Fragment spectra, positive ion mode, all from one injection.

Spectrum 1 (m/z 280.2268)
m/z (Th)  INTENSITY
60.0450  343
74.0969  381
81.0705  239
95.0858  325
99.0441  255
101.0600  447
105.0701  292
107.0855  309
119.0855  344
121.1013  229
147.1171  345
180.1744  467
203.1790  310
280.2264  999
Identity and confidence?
The ion is C17H30NO2+. RT 217 s.
Ranked candidates for C17H26O2 [M+NH4]+: caryophyllenyl acetate, C=C1CCC(OC(C)=O)C(C)=CCC2C1CC2(C)C (0.20) | other (0.80)
Assigned peaks: 60.0450 C2H6NO+ | 74.0969 C4H12N+ | 81.0705 C6H9+ | 95.0858 C7H11+ | 99.0441 C5H7O2+ | 101.0600 C5H9O2+ | 105.0701 C8H9+ | 107.0855 C8H11+ | 119.0855 C9H11+ | 180.1744 C12H22N+ | 203.1790 C15H23+ loss of C2H7NO2 | 280.2264 C17H30NO2+ precursor

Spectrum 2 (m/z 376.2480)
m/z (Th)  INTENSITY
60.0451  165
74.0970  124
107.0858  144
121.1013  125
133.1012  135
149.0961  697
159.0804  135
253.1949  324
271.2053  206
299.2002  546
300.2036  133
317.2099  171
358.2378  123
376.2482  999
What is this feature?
The ion is C22H34NO4+. Likely class: Prenol lipids. RT 219 s.
Assigned peaks: 60.0451 C2H6NO+ | 74.0970 C4H12N+ | 107.0858 C8H11+ | 149.0961 C10H13O+ | 159.0804 C11H11O+ | 253.1949 C19H25+ | 271.2053 C19H27O+ | 299.2002 C20H27O2+ loss of C2H7NO2 | 358.2378 C22H32NO3+ loss of H2O | 376.2482 C22H34NO4+ precursor

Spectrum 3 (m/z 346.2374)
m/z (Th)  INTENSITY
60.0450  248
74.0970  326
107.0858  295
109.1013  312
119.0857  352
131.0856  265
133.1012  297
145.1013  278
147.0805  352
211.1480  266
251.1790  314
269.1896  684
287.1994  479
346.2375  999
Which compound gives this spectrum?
The ion is C21H32NO3+. RT 219 s.
Assigned peaks: 60.0450 C2H6NO+ | 74.0970 C4H12N+ | 107.0858 C8H11+ | 109.1013 C8H13+ | 119.0857 C9H11+ | 147.0805 C10H11O+ | 211.1480 C16H19+ | 251.1790 C19H23+ loss of C2H9NO3 | 269.1896 C19H25O+ loss of C2H7NO2 | 346.2375 C21H32NO3+ precursor

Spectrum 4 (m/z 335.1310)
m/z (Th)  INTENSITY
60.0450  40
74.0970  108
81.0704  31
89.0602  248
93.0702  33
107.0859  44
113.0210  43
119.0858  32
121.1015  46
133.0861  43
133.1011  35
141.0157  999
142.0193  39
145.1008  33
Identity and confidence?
Not annotated. RT 219 s.

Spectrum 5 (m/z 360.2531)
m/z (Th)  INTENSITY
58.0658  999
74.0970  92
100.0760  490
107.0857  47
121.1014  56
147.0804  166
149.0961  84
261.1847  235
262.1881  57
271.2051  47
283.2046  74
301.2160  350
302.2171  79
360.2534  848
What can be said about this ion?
The ion is C22H34NO3+. RT 222 s.
Assigned peaks: 58.0658 C3H8N+ | 74.0970 C4H12N+ | 100.0760 C5H10NO+ | 107.0857 C8H11+ | 147.0804 C10H11O+ | 149.0961 C10H13O+ | 261.1847 C17H25O2+ loss of C5H9NO | 271.2051 C19H27O+ loss of C3H7NO2 | 301.2160 C20H29O2+ loss of C2H5NO | 360.2534 C22H34NO3+ precursor

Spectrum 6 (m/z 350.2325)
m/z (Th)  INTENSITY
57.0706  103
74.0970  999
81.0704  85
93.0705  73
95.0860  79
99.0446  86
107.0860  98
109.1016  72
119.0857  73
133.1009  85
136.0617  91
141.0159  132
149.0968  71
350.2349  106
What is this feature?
The ion is C20H32NO4+. RT 222 s.
Assigned peaks: 57.0706 C4H9+ | 81.0704 C6H9+ | 93.0705 C7H9+ | 95.0860 C7H11+ | 99.0446 C5H7O2+ | 107.0860 C8H11+ | 109.1016 C8H13+ | 119.0857 C9H11+ | 149.0968 C10H13O+ | 350.2349 C20H32NO4+ precursor

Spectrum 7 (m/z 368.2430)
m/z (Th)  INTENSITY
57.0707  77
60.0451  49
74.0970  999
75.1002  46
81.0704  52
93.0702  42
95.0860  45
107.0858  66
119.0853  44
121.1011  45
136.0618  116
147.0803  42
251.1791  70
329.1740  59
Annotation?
The ion is C20H34NO5+. RT 224 s.
Assigned peaks: 57.0707 C4H9+ | 81.0704 C6H9+ | 93.0702 C7H9+ | 95.0860 C7H11+ | 107.0858 C8H11+ | 119.0853 C9H11+ | 147.0803 C10H11O+ | 251.1791 C19H23+

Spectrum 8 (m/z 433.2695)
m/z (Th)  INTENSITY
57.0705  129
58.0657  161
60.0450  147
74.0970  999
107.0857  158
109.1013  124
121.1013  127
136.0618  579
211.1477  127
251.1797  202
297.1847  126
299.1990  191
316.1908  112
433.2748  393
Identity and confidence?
The ion is C24H37N2O5+. Another ion of the same compound would help confirm this. RT 224 s.
Assigned peaks: 57.0705 C4H9+ | 58.0657 C3H8N+ | 60.0450 C2H6NO+ | 74.0970 C4H12N+ | 107.0857 C8H11+ | 109.1013 C8H13+ | 211.1477 C16H19+ | 251.1797 C19H23+ | 297.1847 C20H25O2+ | 316.1908 C19H26NO3+ | 433.2748 C24H37N2O5+ precursor

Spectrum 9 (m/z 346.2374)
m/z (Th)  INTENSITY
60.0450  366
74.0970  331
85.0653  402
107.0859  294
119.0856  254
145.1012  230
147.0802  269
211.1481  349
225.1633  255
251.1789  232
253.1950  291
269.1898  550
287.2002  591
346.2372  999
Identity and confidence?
The ion is C21H32NO3+. RT 225 s.
Assigned peaks: 60.0450 C2H6NO+ | 74.0970 C4H12N+ | 85.0653 C5H9O+ | 107.0859 C8H11+ | 119.0856 C9H11+ | 147.0802 C10H11O+ | 211.1481 C16H19+ | 225.1633 C17H21+ | 251.1789 C19H23+ loss of C2H9NO3 | 253.1950 C19H25+ loss of C2H7NO3 | 269.1898 C19H25O+ loss of C2H7NO2 | 287.2002 C19H27O2+ loss of C2H5NO | 346.2372 C21H32NO3+ precursor

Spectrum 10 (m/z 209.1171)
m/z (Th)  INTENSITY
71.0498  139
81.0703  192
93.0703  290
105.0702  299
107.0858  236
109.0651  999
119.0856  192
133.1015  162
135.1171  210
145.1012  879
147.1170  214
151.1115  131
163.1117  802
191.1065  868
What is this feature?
Likely formula C12H16O3 ([M+H]+, ion C12H17O3+). RT 226 s.
Assigned peaks: 71.0498 C4H7O+ | 81.0703 C6H9+ | 93.0703 C7H9+ | 105.0702 C8H9+ | 107.0858 C8H11+ | 109.0651 C7H9O+ | 119.0856 C9H11+ loss of C3H6O3 | 151.1115 C10H15O+ loss of C2H2O2 | 163.1117 C11H15O+ loss of CH2O2 | 191.1065 C12H15O2+ loss of H2O

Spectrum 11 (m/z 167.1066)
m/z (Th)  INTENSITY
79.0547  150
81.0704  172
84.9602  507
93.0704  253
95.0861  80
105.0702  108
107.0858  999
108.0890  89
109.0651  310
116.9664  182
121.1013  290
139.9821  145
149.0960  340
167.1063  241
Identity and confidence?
The ion is C10H15O2+. RT 226 s.
Assigned peaks: 79.0547 C6H7+ loss of C4H8O2 | 81.0704 C6H9+ loss of C4H6O2 | 93.0704 C7H9+ loss of C3H6O2 | 95.0861 C7H11+ loss of C3H4O2 | 105.0702 C8H9+ loss of C2H6O2 | 107.0858 C8H11+ loss of C2H4O2 | 109.0651 C7H9O+ loss of C3H6O | 149.0960 C10H13O+ loss of H2O | 167.1063 C10H15O2+ precursor

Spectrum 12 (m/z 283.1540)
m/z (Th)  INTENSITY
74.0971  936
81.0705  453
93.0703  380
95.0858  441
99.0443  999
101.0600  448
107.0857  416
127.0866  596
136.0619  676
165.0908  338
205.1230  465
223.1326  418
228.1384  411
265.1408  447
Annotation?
Likely formula C15H22O5 ([M+H]+, ion C15H23O5+). RT 230 s.
Ranked candidates for C15H22O5 [M+H]+: artemisinin, CC1CCC2C(C)C(=O)OC3OC4(C)CCC1C32OO4 (0.24) | other (0.76)
Assigned peaks: 81.0705 C6H9+ | 93.0703 C7H9+ | 95.0858 C7H11+ | 99.0443 C5H7O2+ | 101.0600 C5H9O2+ | 107.0857 C8H11+ | 165.0908 C10H13O2+ | 205.1230 C13H17O2+ loss of C2H6O3 | 223.1326 C13H19O3+ loss of C2H4O2

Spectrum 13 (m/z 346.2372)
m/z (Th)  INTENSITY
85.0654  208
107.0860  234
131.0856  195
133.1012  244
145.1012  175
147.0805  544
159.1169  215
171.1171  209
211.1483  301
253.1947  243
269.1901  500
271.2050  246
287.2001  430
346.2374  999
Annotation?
The ion is C21H32NO3+. RT 230 s.
Assigned peaks: 85.0654 C5H9O+ | 107.0860 C8H11+ | 147.0805 C10H11O+ | 211.1483 C16H19+ | 253.1947 C19H25+ loss of C2H7NO3 | 269.1901 C19H25O+ loss of C2H7NO2 | 271.2050 C19H27O+ loss of C2H5NO2 | 287.2001 C19H27O2+ loss of C2H5NO | 346.2374 C21H32NO3+ precursor

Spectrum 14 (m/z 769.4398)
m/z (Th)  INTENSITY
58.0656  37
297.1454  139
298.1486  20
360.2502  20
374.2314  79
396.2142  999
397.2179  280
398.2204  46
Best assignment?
Unknown. RT 231 s.

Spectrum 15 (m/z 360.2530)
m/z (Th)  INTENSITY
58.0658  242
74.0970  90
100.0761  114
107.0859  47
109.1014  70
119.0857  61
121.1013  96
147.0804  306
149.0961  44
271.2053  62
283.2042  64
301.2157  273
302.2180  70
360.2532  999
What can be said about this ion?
The ion is C22H34NO3+. RT 233 s.
Assigned peaks: 58.0658 C3H8N+ | 74.0970 C4H12N+ | 100.0761 C5H10NO+ | 107.0859 C8H11+ | 109.1014 C8H13+ | 119.0857 C9H11+ | 147.0804 C10H11O+ | 149.0961 C10H13O+ | 271.2053 C19H27O+ loss of C3H7NO2 | 301.2157 C20H29O2+ loss of C2H5NO | 360.2532 C22H34NO3+ precursor

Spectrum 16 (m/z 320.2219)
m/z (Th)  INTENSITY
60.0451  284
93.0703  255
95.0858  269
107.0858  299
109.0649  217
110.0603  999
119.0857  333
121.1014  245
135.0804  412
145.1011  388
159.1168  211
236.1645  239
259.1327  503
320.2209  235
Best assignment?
The ion is C19H30NO3+. RT 233 s.
Assigned peaks: 60.0451 C2H6NO+ | 93.0703 C7H9+ | 95.0858 C7H11+ | 107.0858 C8H11+ | 109.0649 C7H9O+ | 110.0603 C6H8NO+ | 119.0857 C9H11+ | 135.0804 C9H11O+ | 236.1645 C14H22NO2+ loss of C5H8O | 320.2209 C19H30NO3+ precursor

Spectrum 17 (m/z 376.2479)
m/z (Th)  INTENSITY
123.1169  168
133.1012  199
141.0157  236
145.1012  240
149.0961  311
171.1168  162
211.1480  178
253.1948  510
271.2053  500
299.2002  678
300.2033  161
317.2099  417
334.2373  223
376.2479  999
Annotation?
The ion is C22H34NO4+. Likely class: Prenol lipids. RT 235 s.
Assigned peaks: 149.0961 C10H13O+ | 211.1480 C16H19+ | 253.1948 C19H25+ | 271.2053 C19H27O+ | 299.2002 C20H27O2+ loss of C2H7NO2 | 334.2373 C20H32NO3+ loss of C2H2O | 376.2479 C22H34NO4+ precursor

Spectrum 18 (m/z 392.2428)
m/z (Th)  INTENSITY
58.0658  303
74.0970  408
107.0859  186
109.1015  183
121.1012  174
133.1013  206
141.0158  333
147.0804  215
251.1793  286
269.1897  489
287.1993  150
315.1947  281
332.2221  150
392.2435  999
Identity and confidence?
The ion is C22H34NO5+. RT 236 s.
Assigned peaks: 58.0658 C3H8N+ | 74.0970 C4H12N+ | 107.0859 C8H11+ | 109.1015 C8H13+ | 147.0804 C10H11O+ | 251.1793 C19H23+ | 269.1897 C19H25O+ | 332.2221 C20H30NO3+ loss of C2H4O2 | 392.2435 C22H34NO5+ precursor

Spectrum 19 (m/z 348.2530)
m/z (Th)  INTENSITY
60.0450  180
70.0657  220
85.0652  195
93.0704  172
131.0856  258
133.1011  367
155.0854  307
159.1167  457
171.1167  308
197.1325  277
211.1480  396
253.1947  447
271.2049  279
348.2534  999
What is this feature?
The ion is C21H34NO3+. RT 236 s.
Assigned peaks: 60.0450 C2H6NO+ | 70.0657 C4H8N+ | 85.0652 C5H9O+ | 93.0704 C7H9+ | 155.0854 C12H11+ | 253.1947 C19H25+ loss of C2H9NO3 | 348.2534 C21H34NO3+ precursor

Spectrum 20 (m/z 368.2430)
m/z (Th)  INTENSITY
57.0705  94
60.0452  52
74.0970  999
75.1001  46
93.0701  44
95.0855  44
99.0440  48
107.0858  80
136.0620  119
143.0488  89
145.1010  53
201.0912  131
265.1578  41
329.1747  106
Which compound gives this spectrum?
The ion is C20H34NO5+. RT 237 s.
Assigned peaks: 57.0705 C4H9+ | 93.0701 C7H9+ | 95.0855 C7H11+ | 99.0440 C5H7O2+ | 107.0858 C8H11+ | 143.0488 C10H7O+ | 201.0912 C13H13O2+

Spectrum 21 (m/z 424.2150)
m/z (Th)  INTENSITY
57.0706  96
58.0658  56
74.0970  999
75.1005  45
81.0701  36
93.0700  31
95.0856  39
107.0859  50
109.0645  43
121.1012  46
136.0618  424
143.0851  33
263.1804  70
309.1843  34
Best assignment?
No confident match or formula. RT 238 s.

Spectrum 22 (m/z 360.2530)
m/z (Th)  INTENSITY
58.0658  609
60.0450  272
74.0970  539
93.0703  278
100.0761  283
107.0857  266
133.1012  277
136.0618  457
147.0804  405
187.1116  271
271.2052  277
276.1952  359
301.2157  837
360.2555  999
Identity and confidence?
The ion is C22H34NO3+. RT 239 s.
Assigned peaks: 58.0658 C3H8N+ | 60.0450 C2H6NO+ | 74.0970 C4H12N+ | 93.0703 C7H9+ | 100.0761 C5H10NO+ | 107.0857 C8H11+ | 147.0804 C10H11O+ | 187.1116 C13H15O+ | 271.2052 C19H27O+ loss of C3H7NO2 | 276.1952 C17H26NO2+ loss of C5H8O | 301.2157 C20H29O2+ loss of C2H5NO | 360.2555 C22H34NO3+ precursor

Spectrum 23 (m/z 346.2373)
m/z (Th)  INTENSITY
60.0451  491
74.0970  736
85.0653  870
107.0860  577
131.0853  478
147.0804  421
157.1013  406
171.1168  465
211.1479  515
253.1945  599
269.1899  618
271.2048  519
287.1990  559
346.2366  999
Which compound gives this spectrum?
The ion is C21H32NO3+. RT 239 s.
Assigned peaks: 60.0451 C2H6NO+ | 74.0970 C4H12N+ | 85.0653 C5H9O+ | 107.0860 C8H11+ | 147.0804 C10H11O+ | 211.1479 C16H19+ | 253.1945 C19H25+ loss of C2H7NO3 | 269.1899 C19H25O+ loss of C2H7NO2 | 346.2366 C21H32NO3+ precursor

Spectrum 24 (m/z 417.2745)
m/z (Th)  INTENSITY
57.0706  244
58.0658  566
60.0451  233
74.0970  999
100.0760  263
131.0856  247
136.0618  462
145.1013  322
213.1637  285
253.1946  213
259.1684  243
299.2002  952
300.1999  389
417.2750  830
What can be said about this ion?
The ion is C24H37N2O4+. Another ion of the same compound would help confirm this. RT 240 s.
Assigned peaks: 57.0706 C4H9+ | 58.0658 C3H8N+ | 60.0451 C2H6NO+ | 74.0970 C4H12N+ | 100.0760 C5H10NO+ | 213.1637 C16H21+ | 253.1946 C19H25+ | 299.2002 C20H27O2+ | 417.2750 C24H37N2O4+ precursor

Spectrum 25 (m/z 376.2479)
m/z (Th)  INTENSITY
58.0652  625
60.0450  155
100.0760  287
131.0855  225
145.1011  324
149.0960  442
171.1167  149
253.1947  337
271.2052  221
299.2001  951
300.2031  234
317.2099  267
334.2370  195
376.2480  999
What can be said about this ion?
The ion is C22H34NO4+. Likely class: Prenol lipids. RT 241 s.
Assigned peaks: 58.0652 C3H8N+ | 60.0450 C2H6NO+ | 100.0760 C5H10NO+ | 149.0960 C10H13O+ | 253.1947 C19H25+ | 271.2052 C19H27O+ | 299.2001 C20H27O2+ loss of C2H7NO2 | 376.2480 C22H34NO4+ precursor

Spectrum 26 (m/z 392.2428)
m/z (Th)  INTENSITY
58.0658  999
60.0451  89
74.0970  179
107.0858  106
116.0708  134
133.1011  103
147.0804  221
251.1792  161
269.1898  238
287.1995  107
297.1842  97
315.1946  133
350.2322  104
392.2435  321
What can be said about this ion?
The ion is C22H34NO5+. Likely class: Prenol lipids. RT 241 s.
Assigned peaks: 107.0858 C8H11+ | 147.0804 C10H11O+ | 251.1792 C19H23+ | 269.1898 C19H25O+ | 350.2322 C20H32NO4+ loss of C2H2O | 392.2435 C22H34NO5+ precursor

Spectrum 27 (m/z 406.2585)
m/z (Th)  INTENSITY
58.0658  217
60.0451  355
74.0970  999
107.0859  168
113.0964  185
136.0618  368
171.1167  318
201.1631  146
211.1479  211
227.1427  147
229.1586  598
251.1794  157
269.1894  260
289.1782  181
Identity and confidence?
The ion is C23H36NO5+. RT 242 s.
Assigned peaks: 107.0859 C8H11+ | 113.0964 C7H13O+ | 201.1631 C15H21+ | 211.1479 C16H19+ | 227.1427 C16H19O+ | 229.1586 C16H21O+ | 269.1894 C19H25O+

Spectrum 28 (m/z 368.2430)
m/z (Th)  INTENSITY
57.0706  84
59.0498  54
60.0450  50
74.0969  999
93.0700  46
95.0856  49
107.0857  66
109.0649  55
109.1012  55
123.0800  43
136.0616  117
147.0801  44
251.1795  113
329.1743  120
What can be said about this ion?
The ion is C20H34NO5+. RT 243 s.
Assigned peaks: 57.0706 C4H9+ | 59.0498 C3H7O+ | 93.0700 C7H9+ | 95.0856 C7H11+ | 107.0857 C8H11+ | 109.0649 C7H9O+ | 109.1012 C8H13+ | 123.0800 C8H11O+ | 147.0801 C10H11O+ | 251.1795 C19H23+

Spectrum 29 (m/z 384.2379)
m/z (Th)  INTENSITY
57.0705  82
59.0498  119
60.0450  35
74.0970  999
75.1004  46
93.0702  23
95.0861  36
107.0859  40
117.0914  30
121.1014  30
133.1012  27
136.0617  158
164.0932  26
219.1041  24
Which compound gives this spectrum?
The ion is C20H34NO6+. RT 244 s.
Assigned peaks: 57.0705 C4H9+ | 59.0498 C3H7O+

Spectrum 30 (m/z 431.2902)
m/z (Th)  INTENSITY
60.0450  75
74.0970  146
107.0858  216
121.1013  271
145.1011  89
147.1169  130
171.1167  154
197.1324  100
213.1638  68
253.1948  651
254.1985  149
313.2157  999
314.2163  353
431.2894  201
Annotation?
The ion is C25H39N2O4+. Another ion of the same compound would help confirm this. RT 245 s.
Assigned peaks: 60.0450 C2H6NO+ | 74.0970 C4H12N+ | 107.0858 C8H11+ | 197.1324 C15H17+ | 213.1638 C16H21+ | 253.1948 C19H25+ | 313.2157 C21H29O2+ | 431.2894 C25H39N2O4+ precursor

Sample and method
Source given for the study: environmental samples
Mass spectrometer: Q Exactive HF
Preparation in this study: Soil extracts analysed by LC-MS/MS on a Q Exactive HF in positive mode.
Setting: forest
Method: positive mode LC-MS/MS, Q Exactive HF
Material: forest soil
Project: Tuebingen Forest Soil Meta-Metabolome
Accession: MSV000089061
